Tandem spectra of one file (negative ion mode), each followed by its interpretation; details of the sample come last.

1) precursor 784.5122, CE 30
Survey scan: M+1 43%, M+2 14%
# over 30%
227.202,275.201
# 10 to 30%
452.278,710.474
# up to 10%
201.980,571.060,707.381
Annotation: Fragments are those of a phosphatidylcholine. Mass fits PC 14:0_18:4, C40H72NO8P, as [M+CH3COO]-. RT 6.9 min.
Peaks:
  452.278 C21H43NO7P-
  275.201 C18H27O2-
  227.202 C14H27O2-

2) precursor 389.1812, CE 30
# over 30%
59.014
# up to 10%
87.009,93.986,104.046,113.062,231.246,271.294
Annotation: Ion formula C18H29O9-; adduct and structure open. (p = 0.98). RT 6.9 min.
Peaks:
  113.062 C6H9O2-
  87.009 C3H3O3-
  59.014 C2H3O2-

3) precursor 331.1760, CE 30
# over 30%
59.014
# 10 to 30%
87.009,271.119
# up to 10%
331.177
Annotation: Ion formula C16H27O7-; adduct and structure open. (p = 0.98). RT 6.9 min.
Peaks:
  331.177 C16H27O7- precursor
  271.119 C13H19O6- loss of C3H8O
  87.009 C3H3O3-
  59.014 C2H3O2-

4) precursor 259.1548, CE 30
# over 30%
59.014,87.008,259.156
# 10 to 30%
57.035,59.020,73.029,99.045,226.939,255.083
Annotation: Ion formula C13H23O5-; adduct and structure open. (p = 1.00). RT 6.9 min.
Peaks:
  259.156 C13H23O5- precursor
  99.045 C5H7O2-
  87.008 C3H3O3-
  73.029 C3H5O2-
  59.014 C2H3O2-
  57.035 C3H5O-

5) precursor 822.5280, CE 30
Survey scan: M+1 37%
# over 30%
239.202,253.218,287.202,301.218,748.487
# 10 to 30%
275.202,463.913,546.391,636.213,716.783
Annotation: C45H77NO10P-; most likely C44H76NO8P as [M+HCOO]-. No structure assigned. (p = 0.94). RT 6.9 min.
Peaks:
  546.391 C29H57NO6P-
  301.218 C20H29O2-
  287.202 C19H27O2-
  275.202 C18H27O2-
  253.218 C16H29O2-
  239.202 C15H27O2-

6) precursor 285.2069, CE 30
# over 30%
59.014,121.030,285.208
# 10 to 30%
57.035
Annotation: Ion formula C16H29O4-; adduct and structure open. (p = 0.95). RT 6.9 min.
Peaks:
  285.208 C16H29O4- precursor
  121.030 C7H5O2-
  59.014 C2H3O2-
  57.035 C3H5O-

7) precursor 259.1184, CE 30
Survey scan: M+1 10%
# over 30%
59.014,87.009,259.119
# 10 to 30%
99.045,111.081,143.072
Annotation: Ion formula C12H19O6-; adduct and structure open. (p = 1.00). RT 6.9 min.
Peaks:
  259.119 C12H19O6- precursor
  143.072 C7H11O3-
  111.081 C7H11O-
  99.045 C5H7O2-
  87.009 C3H3O3-
  59.014 C2H3O2-

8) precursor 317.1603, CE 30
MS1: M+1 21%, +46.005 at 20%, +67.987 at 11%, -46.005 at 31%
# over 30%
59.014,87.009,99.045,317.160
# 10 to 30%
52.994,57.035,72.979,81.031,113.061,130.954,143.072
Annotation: Ion formula C15H25O7-; adduct and structure open. (p = 0.92). RT 6.9 min.
Peaks:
  317.160 C15H25O7- precursor
  143.072 C7H11O3-
  113.061 C6H9O2-
  99.045 C5H7O2-
  87.009 C3H3O3-
  59.014 C2H3O2-
  57.035 C3H5O-

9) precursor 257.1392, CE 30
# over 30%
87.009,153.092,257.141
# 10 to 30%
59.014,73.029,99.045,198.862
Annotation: Ion formula C13H21O5-; adduct and structure open. (p = 0.95). RT 6.9 min.
Peaks:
  257.141 C13H21O5- precursor
  153.092 C9H13O2-
  99.045 C5H7O2-
  87.009 C3H3O3-
  73.029 C3H5O2-
  59.014 C2H3O2-

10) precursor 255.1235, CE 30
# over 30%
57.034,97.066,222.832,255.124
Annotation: Ion formula C13H19O5-; adduct and structure open. (p = 0.96). RT 6.9 min.
Peaks:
  255.124 C13H19O5- precursor
  97.066 C6H9O-
  57.034 C3H5O-

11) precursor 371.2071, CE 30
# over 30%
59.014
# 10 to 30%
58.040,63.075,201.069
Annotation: Ion formula C19H31O7-; adduct and structure open. (p = 0.93). RT 6.9 min.
Peaks:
  59.014 C2H3O2-

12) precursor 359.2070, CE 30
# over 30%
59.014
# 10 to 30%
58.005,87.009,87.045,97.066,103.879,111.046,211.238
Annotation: Ion formula C18H31O7-; adduct and structure open. (p = 0.94). RT 6.9 min.
Peaks:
  111.046 C6H7O2-
  97.066 C6H9O-
  87.045 C4H7O2-
  87.009 C3H3O3-
  59.014 C2H3O2-

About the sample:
Mass spectrometer: Thermo Orbitrap ID-X Tribrid
Study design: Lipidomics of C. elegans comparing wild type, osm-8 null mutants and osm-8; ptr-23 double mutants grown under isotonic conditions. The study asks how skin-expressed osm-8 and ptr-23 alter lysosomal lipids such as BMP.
Run type: pooled QC
Method: negative mode lipidomics, C18
Sample: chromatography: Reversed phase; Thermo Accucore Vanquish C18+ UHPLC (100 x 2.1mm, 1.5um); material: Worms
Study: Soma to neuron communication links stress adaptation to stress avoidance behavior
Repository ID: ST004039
